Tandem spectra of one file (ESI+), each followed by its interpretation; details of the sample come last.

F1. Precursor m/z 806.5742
50-100%:
184.0733 [C5H15NO4P+]
10-50%:
81.0700 [C6H9+] / 95.0855 [C7H11+] / 261.2222 [C18H29O+] / 335.2574 [C21H35O3+]
0-10%:
86.0964 [C5H12N+] / 87.8907 / 91.8695 / 93.0699 [C7H9+] / 107.0849 [C8H11+] / 109.1011 [C8H13+] / 121.1012 [C9H13+] / 175.9402 / 250.1033 / 259.8186 / 275.0149 / 372.8240 / 558.8848
Result: [M+H]+ of PC 38:6, C46H80NO8P (rule-based lipid annotation). It comes off at 9.8 min.

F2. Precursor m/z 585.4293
50-100%:
109.1011 [C8H13+]
10-50%:
127.1115 [C8H15O+] / 205.1584 [C14H21O+]
0-10%:
81.0699 [C6H9+] / 93.0698 [C7H9+] / 95.0854 [C7H11+] / 107.0853 [C8H11+] / 119.0854 [C9H11+] / 121.1013 [C9H13+] / 135.0804 [C9H11O+] / 145.1008 [C11H13+] / 147.1166 [C11H15+] / 149.0964 [C10H13O+] / 157.1011 [C12H13+] / 159.1168 [C12H15+] / 165.1267 / 171.1171 [C13H15+] / 183.1163 [C14H15+] / 191.1431 [C13H19O+] / 211.1487 / 221.1533 [C14H21O2+] / 585.4307 [precursor]
Result: Composition C40H57O3+; not identified further. It comes off at 9.8 min.

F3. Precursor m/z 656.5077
50-100%:
137.0598 [C8H9O2+] / 277.1799 [C17H25O3+] / 313.2734 [C19H37O3+] / 589.4457 [C36H61O6+ (CH9NO2 lost)]
10-50%:
95.0856 [C7H11+] / 111.0440 [C6H7O2+] / 115.0866 / 231.1746 [C16H23O+] / 249.1857 [C16H25O2+] / 295.1897 [C17H27O4+] / 621.4727 [C37H65O7+ (H2O + NH3 lost)]
0-10%:
81.0701 [C6H9+] / 83.0860 [C6H11+] / 85.1012 [C6H13+] / 109.1011 [C8H13+] / 123.1169 [C9H15+] / 147.1175 [C11H15+] / 149.0959 [C10H13O+] / 203.1783 [C15H23+] / 221.1917 / 289.7776 / 351.2189
Result: Ion C37H70NO8+, likely [M+NH4]+ of C37H66O8; structure open. It comes off at 10.1 min.

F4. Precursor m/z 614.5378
50-100%:
296.2582 [C18H34NO2+]
10-50%:
84.0443 [C4H6NO+] / 110.0602 [C6H8NO+] / 114.0550 [C5H8NO2+] / 278.2478 [C18H32NO+] / 578.5139 [C36H68NO4+ (2 H2O lost)] / 596.5244 [C36H70NO5+ (H2O lost)]
0-10%:
81.0701 [C6H9+] / 83.0856 [C6H11+] / 93.0698 [C7H9+] / 95.0855 [C7H11+] / 98.0600 [C5H8NO+] / 102.0548 [C4H8NO2+] / 107.0853 [C8H11+] / 109.1015 [C8H13+] / 112.0755 [C6H10NO+] / 121.1011 [C9H13+] / 132.0654 [C5H10NO3+] / 135.0803 [C9H11O+] / 279.2318 [C18H31O2+] / 300.2899 [C18H38NO2+] / 314.2689 [C18H36NO3+]
Result: Composition C36H72NO6+; not identified further. It comes off at 10.1 min.

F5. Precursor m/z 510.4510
50-100%:
109.1012 [C8H13+] / 127.1116 [C8H15O+] / 197.1171 [C11H17O3+]
10-50%:
155.1068 [C9H15O2+] / 173.1174 [C9H17O3+]
0-10%:
83.0855 / 85.1012 / 97.1012 [C7H13+] / 111.1168 / 137.0961 [C9H13O+] / 161.0959 [C11H13O+] / 179.1065 [C11H15O2+] / 215.1280 [C11H19O4+]
Result: Formula only (level 4): ion C31H60NO4+; adduct uncertain. It comes off at 10.2 min.

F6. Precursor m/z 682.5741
50-100%:
115.0865 [C5H11N2O+]
10-50%:
116.0705 [C5H10NO2+] / 133.0972 [C5H13N2O2+] / 172.1077 [C7H14N3O2+] / 682.5723 [precursor]
0-10%:
95.0853 [C7H11+] / 112.8592 / 114.8751 / 171.1487 [C9H19N2O+] / 207.8540 / 266.2024 / 280.2630 [C18H34NO+] / 305.3178 / 311.2681 / 440.3500
Result: Ion C39H76N3O6+, likely [M+H]+ of C39H75N3O6; structure open. Class: Carboxylic acids and derivatives. It comes off at 10.2 min.
Possible structures for C39H75N3O6 [M+H]+ (probability): 0.21 CC(C)CCCCCCCCCCCC(=O)OC(CCCCCCCCCCCC(C)C)CC(=O)NCC(=O)NC(CCCN)C(=O)O (in silico); 0.79 other

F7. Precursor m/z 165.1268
50-100%:
95.0491 [C6H7O+ (C5H10 lost)] / 165.1270 [precursor]
10-50%:
107.0603 / 109.0648 [C7H9O+ (C4H8 lost)] / 148.0867
0-10%:
81.0699 / 83.0604 / 83.0854 / 95.0850 / 105.0701 [C8H9+ (C3H8O lost)] / 107.0854 [C8H11+ (C3H6O lost)] / 119.0850 / 123.0912 / 124.0870 / 147.1166 [C11H15+ (H2O lost)]
Result: Composition C11H17O+; not identified further. It comes off at 10.4 min.

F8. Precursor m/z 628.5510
50-100%:
310.2737 [C19H36NO2+]
10-50%:
84.0444 [C4H6NO+] / 110.0600 [C6H8NO+] / 114.0549 [C5H8NO2+] / 292.2634 [C19H34NO+] / 592.5287 [C37H70NO4+ (2 H2O lost)] / 610.5393 [C37H72NO5+ (H2O lost)]
0-10%:
81.0701 [C6H9+] / 83.0855 [C6H11+] / 93.0698 [C7H9+] / 95.0854 [C7H11+] / 97.1012 / 98.0599 [C5H8NO+] / 102.0549 [C4H8NO2+] / 107.0854 [C8H11+] / 112.0757 [C6H10NO+] / 121.1010 / 132.0654 [C5H10NO3+] / 135.0802 / 300.2890 [C18H38NO2+] / 328.2841 [C19H38NO3+] / 414.3211
Result: Composition C37H74NO6+; not identified further. It comes off at 10.4 min.

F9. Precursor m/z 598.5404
50-100%:
296.2581 [C18H34NO2+]
10-50%:
110.0598 [C6H8NO+] / 278.2475 [C18H32NO+] / 314.2690 [C18H36NO3+] / 562.5180 [C36H68NO3+ (2 H2O lost)] / 563.4664 / 580.5291 [C36H70NO4+ (H2O lost)]
0-10%:
81.0700 [C6H9+] / 84.0445 [C4H6NO+] / 93.0698 / 95.0854 [C7H11+] / 98.0599 [C5H8NO+] / 102.0549 [C4H8NO2+] / 109.1010 [C8H13+] / 112.0758 [C6H10NO+] / 114.0550 [C5H8NO2+] / 121.1010 / 132.0654 [C5H10NO3+] / 155.1070 [C9H15O2+] / 284.2947 [C18H38NO+] / 313.2733 [C19H37O3+] / 398.3286 [C23H44NO4+]
Result: Composition C36H72NO5+; not identified further. It comes off at 10.5 min.

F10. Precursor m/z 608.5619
50-100%:
308.2945 [C20H38NO+]
10-50%:
290.2840 [C20H36N+] / 326.3055 [C20H40NO2+] / 572.5400 [C38H70NO2+ (2 H2O lost)]
0-10%:
81.0701 [C6H9+] / 83.0856 [C6H11+] / 93.0702 / 95.0854 [C7H11+] / 97.0488 / 97.1010 / 109.1011 [C8H13+] / 121.1012 / 149.9312 / 226.0698 / 265.2531 / 272.0064 / 283.3255 / 291.2674 [C20H35O+] / 438.0110
Result: Ion C38H74NO4+, likely [M+H]+ of C38H73NO4; structure open. It comes off at 10.6 min.

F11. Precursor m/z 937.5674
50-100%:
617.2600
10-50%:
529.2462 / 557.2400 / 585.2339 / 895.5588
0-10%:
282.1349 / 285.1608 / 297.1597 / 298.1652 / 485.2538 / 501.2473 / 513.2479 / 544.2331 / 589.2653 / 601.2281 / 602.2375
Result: Unknown. It comes off at 10.9 min.

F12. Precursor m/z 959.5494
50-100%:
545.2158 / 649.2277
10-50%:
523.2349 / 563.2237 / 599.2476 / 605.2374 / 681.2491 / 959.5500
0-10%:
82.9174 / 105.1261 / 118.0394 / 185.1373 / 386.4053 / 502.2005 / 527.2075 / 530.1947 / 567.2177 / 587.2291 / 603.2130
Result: Unassigned. It comes off at 10.9 min.

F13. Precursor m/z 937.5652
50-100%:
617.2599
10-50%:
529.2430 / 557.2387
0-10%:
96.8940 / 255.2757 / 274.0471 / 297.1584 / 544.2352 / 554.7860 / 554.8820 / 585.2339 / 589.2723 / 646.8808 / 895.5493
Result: Unknown. It comes off at 10.9 min.

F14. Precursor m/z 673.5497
50-100%:
137.0684 [C5H10N2NaO+] / 673.5494 [precursor]
10-50%:
559.4701
0-10%:
220.8760 / 392.2545 / 489.0068 / 656.5212 [C39H71NNaO5+ (NH3 lost)]
Result: Ion C39H74N2NaO5+, likely [M+Na]+ of C39H74N2O5; structure open. It comes off at 11.0 min.
Possible structures for C39H74N2O5 [M+Na]+ (probability): 0.18 CCCCCCCCC=CCCCCCCCC(=O)OC(CCCCCCCC)CCCCCCC(=O)NC(CCCN)C(=O)O; 0.03 CCCCCCCCC=CCCCCCCCC(=O)OC(CCCCCCC)CCCCCCCC(=O)NC(CCCN)C(=O)O (in silico); 0.79 other

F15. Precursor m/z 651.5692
50-100%:
115.0865 [C5H11N2O+]
10-50%:
116.0706 [C5H10NO2+] / 351.3009 [C21H39N2O2+] / 369.3117 [C21H41N2O3+] / 651.5749
0-10%:
81.0700 / 91.8697 / 95.0855 / 97.1012 / 113.0709 / 133.0974 / 141.0658 / 237.2214 / 305.2950 / 333.2903 [C21H37N2O+] / 352.2854 [C21H38NO3+] / 359.3086 / 377.3176 [C23H41N2O2+] / 378.3036 / 395.3259 [C23H43N2O3+] / 633.5591
Result: Ion C39H75N2O5+, likely [M+H]+ of C39H74N2O5; structure open. Class: Carboxylic acids and derivatives. It comes off at 11.0 min.
Possible structures for C39H74N2O5 [M+H]+ (probability): 0.09 CCCCCCCCC=CCCCCCCCC(=O)OC(CCCCCCCCCCCCC)CC(=O)NC(CCCN)C(=O)O (in silico); 0.07 CCCCCCCCC=CCCCCCCCC(=O)OC(CCCCCCCC)CCCCCCC(=O)NC(CCCN)C(=O)O; 0.84 other

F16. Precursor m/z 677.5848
50-100%:
115.0865 [C5H11N2O+]
10-50%:
116.0705 [C5H10NO2+] / 377.3160 [C23H41N2O2+] / 395.3261 [C23H43N2O3+] / 677.5874 [precursor]
0-10%:
81.0699 / 83.0858 / 95.0856 / 97.0765 / 141.0656 / 263.2366 / 331.3104 / 359.3055 [C23H39N2O+] / 378.2997 [C23H40NO3+] / 659.5692
Result: Ion C41H77N2O5+, likely [M+H]+ of C41H76N2O5; structure open. Class: Carboxylic acids and derivatives. It comes off at 11.0 min.
Possible structures for C41H76N2O5 [M+H]+ (probability): 0.06 CCCCCCCCC=CCCCCCCCC(=O)OC(C=CCCCCCCCC)CCCCCCC(=O)NC(CCCN)C(=O)O; 0.05 CCCCCCCCC=CCCCCCCCC(=O)OC(CCCCCC=CCCCCCCCC)CC(=O)NC(CCCN)C(=O)O (in silico); 0.89 other

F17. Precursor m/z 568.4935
50-100%:
76.0395 [C2H6NO2+] / 326.2685 [C19H36NO3+]
10-50%:
81.0701 [C6H9+] / 83.0856 [C6H11+] / 93.0698 [C7H9+] / 95.0856 [C7H11+] / 97.1013 [C7H13+] / 107.0856 [C8H11+] / 109.1012 [C8H13+] / 121.1011 [C9H13+] / 135.1169 [C10H15+] / 149.1325 [C11H17+] / 233.2265 [C17H29+] / 251.2365 [C17H31O+] / 344.2801 [C19H38NO4+] / 550.5172
0-10%:
119.0857 [C9H11+] / 123.1167 [C9H15+] / 133.1013 [C10H13+] / 147.1159 [C11H15+] / 151.1490 [C11H19+] / 280.2637 [C18H34NO+]
Result: Ion C34H66NO5+, likely [M+H]+ of C34H65NO5; structure open. It comes off at 11.3 min.
Possible structures for C34H65NO5 [M+H]+ (probability): 0.48 CC(C)CCCCCCCCCCCC(=O)OC(CCCCCCCCCCCC(C)C)CC(=O)NCC(=O)O; 0.52 other

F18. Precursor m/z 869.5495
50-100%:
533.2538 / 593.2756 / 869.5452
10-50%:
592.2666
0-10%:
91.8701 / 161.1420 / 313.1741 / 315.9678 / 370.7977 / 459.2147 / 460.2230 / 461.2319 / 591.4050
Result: No confident match or formula. It comes off at 11.4 min.

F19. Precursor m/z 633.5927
50-100%:
579.5603 [C40H71N2+ (3 H2O lost)] / 597.5717 [C40H73N2O+ (2 H2O lost)] / 615.5825 [C40H75N2O2+ (H2O lost)]
10-50%:
633.5947 [precursor]
0-10%:
103.0244 / 118.0230 / 184.9123 / 192.8872 / 226.7875 / 272.6978 / 357.3250 / 359.1783 / 563.4969
Result: Ion formula probably C40H77N2O3+. It comes off at 11.5 min.

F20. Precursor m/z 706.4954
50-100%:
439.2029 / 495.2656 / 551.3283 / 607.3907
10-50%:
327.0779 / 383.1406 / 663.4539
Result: Not annotated. It comes off at 11.9 min.

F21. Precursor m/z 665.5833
50-100%:
115.0865 [C5H11N2O+]
10-50%:
365.3155 [C22H41N2O2+] / 665.5762 [precursor]
0-10%:
81.0700 / 95.0854 / 116.0701 / 125.0574 / 141.0658 / 283.2643 / 319.3107 / 323.1644 / 326.0103 / 347.3057 [C22H39N2O+] / 383.3268 [C22H43N2O3+] / 612.6119
Result: Ion C40H77N2O5+, likely [M+H]+ of C40H76N2O5; structure open. It comes off at 12.5 min.
Possible structures for C40H76N2O5 [M+H]+ (probability): 0.18 CCCCCCCCC=CCCCCCCCC(=O)OC(CCCCCCCCCCCCCC)CC(=O)NC(CCCN)C(=O)O (in silico); 0.09 CCCCCCCCC=CCCCCCCCC(=O)OC(CCCCCCCC)CCCCCCCC(=O)NC(CCCN)C(=O)O; 0.73 other

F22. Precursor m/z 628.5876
50-100%:
254.2477 [C16H32NO+] / 610.5781 [C38H76NO4+ (H2O lost)]
10-50%:
86.0599 [C4H8NO+] / 236.2368 [C16H30N+] / 237.2207 [C16H29O+] / 272.2578 [C16H34NO2+] / 592.5619
0-10%:
93.0693 [C7H9+] / 95.0851 [C7H11+] / 97.1007 [C7H13+] / 102.8599 / 148.1810 / 210.9315 / 224.2364 [C15H30N+] / 226.2532 [C15H32N+] / 339.0876 / 342.8170 / 628.5784
Result: Ion C38H78NO5+, likely [M+H]+ of C38H77NO5; structure open. It comes off at 12.9 min.

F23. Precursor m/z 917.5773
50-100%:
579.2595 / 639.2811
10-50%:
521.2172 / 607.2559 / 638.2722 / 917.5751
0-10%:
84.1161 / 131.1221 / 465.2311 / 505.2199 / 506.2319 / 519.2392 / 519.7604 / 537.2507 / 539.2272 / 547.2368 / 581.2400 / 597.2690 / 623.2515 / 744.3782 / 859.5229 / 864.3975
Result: Not annotated. It comes off at 13.1 min.

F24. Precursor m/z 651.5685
50-100%:
115.0866 [C5H11N2O+]
10-50%:
351.3012 [C21H39N2O2+] / 651.5701 [precursor]
0-10%:
97.1015 [C7H13+] / 116.0706 [C5H10NO2+] / 133.0979 [C5H13N2O2+] / 141.0659 [C6H9N2O2+] / 171.8869 / 333.2908 [C21H37N2O+] / 352.2877 / 369.3096 [C21H41N2O3+] / 395.3302 / 568.5026
Result: Ion C39H75N2O5+, likely [M+H]+ of C39H74N2O5; structure open. Class: Carboxylic acids and derivatives. It comes off at 13.7 min.
Possible structures for C39H74N2O5 [M+H]+ (probability): 0.09 CCCCCCCCC=CCCCCCCCC(=O)OC(CCCCCCCCCCCCC)CC(=O)NC(CCCN)C(=O)O (in silico); 0.07 CCCCCCCCC=CCCCCCCCC(=O)OC(CCCCCCCC)CCCCCCC(=O)NC(CCCN)C(=O)O; 0.84 other

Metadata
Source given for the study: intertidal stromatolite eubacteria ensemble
Instrument: Q Exactive
Preparation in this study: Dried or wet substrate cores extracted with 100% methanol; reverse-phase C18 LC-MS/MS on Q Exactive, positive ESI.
Material: stromatolite substrate core
Time: day 2
Extract: methanol (100%)
Setting: Lower of pool
Core depth: middle
Method: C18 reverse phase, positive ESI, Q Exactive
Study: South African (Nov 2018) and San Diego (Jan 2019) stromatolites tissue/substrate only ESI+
